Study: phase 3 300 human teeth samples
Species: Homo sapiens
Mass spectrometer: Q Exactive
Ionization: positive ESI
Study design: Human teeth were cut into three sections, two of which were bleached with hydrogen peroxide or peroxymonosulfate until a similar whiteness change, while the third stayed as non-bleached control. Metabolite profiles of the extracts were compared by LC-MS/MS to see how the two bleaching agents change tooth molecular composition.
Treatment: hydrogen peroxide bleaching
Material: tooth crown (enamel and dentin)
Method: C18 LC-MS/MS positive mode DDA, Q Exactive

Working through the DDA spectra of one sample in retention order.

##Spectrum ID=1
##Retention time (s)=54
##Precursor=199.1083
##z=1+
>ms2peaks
- 70.0654  200 [C4H8N+ (loss of C5H7NO3)]
- 72.0813  271 [C4H10N+ (loss of C5H5NO3)]
- 84.0810  297 [C5H10N+ (loss of C4H5NO3)]
- 86.0966  1000 [C5H12N+ (loss of C4H3NO3)]
- 129.1024  212 [C6H13N2O+ (loss of C3H2O2)]
- 139.0507  127 [C6H7N2O2+ (loss of C3H8O)]
- 139.0871  126 [C7H11N2O+ (loss of C2H4O2)]
- 154.0867  197 [C8H12NO2+ (loss of CH3NO)]
- 169.1339  530
- 181.1341  144
Composition C9H15N2O3+; not identified further.

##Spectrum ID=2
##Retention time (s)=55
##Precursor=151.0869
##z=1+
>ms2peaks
- 70.0654  116 [C4H8N+ (loss of C4H3NO)]
- 81.0336  203 [C5H5O+ (loss of C3H6N2)]
- 82.0655  123 [C5H8N+ (loss of C3H3NO)]
- 84.0810  1000 [C5H10N+ (loss of C3HNO)]
- 93.0699  102 [C7H9+ (loss of CH2N2O)]
- 94.0651  253 [C6H8N+ (loss of C2H3NO)]
- 111.0806  147 [C7H11O+ (loss of CN2)]
- 124.0760  174 [C7H10NO+ (loss of HCN)]
- 126.0915  372
- 136.0763  444
Composition C8H11N2O+; not identified further. Possibly formed in the source.

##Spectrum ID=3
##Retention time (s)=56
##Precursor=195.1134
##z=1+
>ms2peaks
- 70.0656  407 [C4H8N+ (loss of C6H7NO2)]
- 112.0872  101
- 138.0917  66 [C8H12NO+ (loss of C2H3NO)]
- 149.1080  115 [C9H13N2+ (loss of CH2O2)]
- 150.0916  65 [C9H12NO+ (loss of CH3NO)]
- 163.1233  192
- 177.1024  109 [C10H13N2O+ (loss of H2O)]
- 178.0865  103 [C10H12NO2+ (loss of NH3)]
- 178.1233  88
- 195.1133  1000 [C10H15N2O2+ (precursor)]
Composition C10H15N2O2+; not identified further.

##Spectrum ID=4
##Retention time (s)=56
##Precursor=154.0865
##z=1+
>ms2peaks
- 70.0656  65 [C4H8N+ (loss of C4H4O2)]
- 84.0809  75 [C5H10N+ (loss of C3H2O2)]
- 86.0966  1000
- 97.0649  63 [C6H9O+ (loss of C2H3NO)]
- 98.0602  62 [C5H8NO+ (loss of C3H4O)]
- 112.0759  85 [C6H10NO+ (loss of C2H2O)]
- 114.0916  199
- 128.1187  250
- 138.0555  60 [C7H8NO2+ (loss of CH4)]
- 138.0918  207
Composition C8H12NO2+; not identified further.

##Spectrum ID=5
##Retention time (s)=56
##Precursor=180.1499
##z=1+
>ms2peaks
- 70.0655  369 [C4H8N+ (loss of C6H10N2)]
- 84.0446  450
- 94.0289  48
- 111.0918  608 [C6H11N2+ (loss of C4H7N)]
- 136.0768  54
- 153.1025  58
- 163.0866  151
- 163.1229  62 [C10H15N2+ (loss of NH3)]
- 164.0714  76
- 180.1501  1000 [C10H18N3+ (precursor)]
Composition C10H18N3+; not identified further.

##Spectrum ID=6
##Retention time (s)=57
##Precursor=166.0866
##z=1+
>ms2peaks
- 70.0656  372 [C4H8N+ (loss of C5H4O2)]
- 81.0702  307 [C6H9+ (loss of C3H3NO2)]
- 84.0445  357 [C4H6NO+ (loss of C5H6O)]
- 84.9600  654
- 108.0446  552 [C6H6NO+ (loss of C3H6O)]
- 109.0650  1000 [C7H9O+ (loss of C2H3NO)]
- 122.0603  342 [C7H8NO+ (loss of C2H4O)]
- 123.0809  383 [C8H11O+ (loss of HNCO)]
- 125.0716  406
- 150.0919  414
Composition C9H12NO2+; not identified further. Possibly formed in the source.

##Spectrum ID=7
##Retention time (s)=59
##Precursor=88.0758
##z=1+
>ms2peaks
- 53.0392  66 [C4H5+ (loss of H2O + NH3)]
- 56.9652  56
- 70.0655  1000 [C4H8N+ (loss of H2O)]
- 71.0496  144 [C4H7O+ (loss of NH3)]
- 88.0759  783 [C4H10NO+ (precursor)]
C4H10NO+; most likely C4H9NO as [M+H]+. No structure assigned.
Chance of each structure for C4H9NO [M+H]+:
- 3-iminobutan-2-ol, CC(=N)C(C)O 0.12
- 4-iminobutan-2-ol, CC(O)CC=N 0.08
- 4-iminobutan-1-ol, N=CCCCO 0.05
- other 0.75

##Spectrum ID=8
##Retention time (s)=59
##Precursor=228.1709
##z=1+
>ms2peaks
- 70.0655  1000 [C4H8N+ (loss of C7H14N2O2)]
- 72.0811  463 [C4H10N+ (loss of C7H12N2O2)]
- 84.0446  229 [C4H6NO+ (loss of C7H16N2O)]
- 86.0967  761 [C5H12N+ (loss of C6H10N2O2)]
- 115.0870  652 [C5H11N2O+ (loss of C6H11NO)]
- 116.0710  425 [C5H10NO2+ (loss of C6H12N2)]
- 169.0973  228 [C8H13N2O2+ (loss of C3H9N)]
- 183.1136  401 [C9H15N2O2+ (loss of C2H7N)]
- 183.1498  502 [C10H19N2O+ (loss of CH3NO)]
- 211.1081  359
Composition C11H22N3O2+; not identified further.
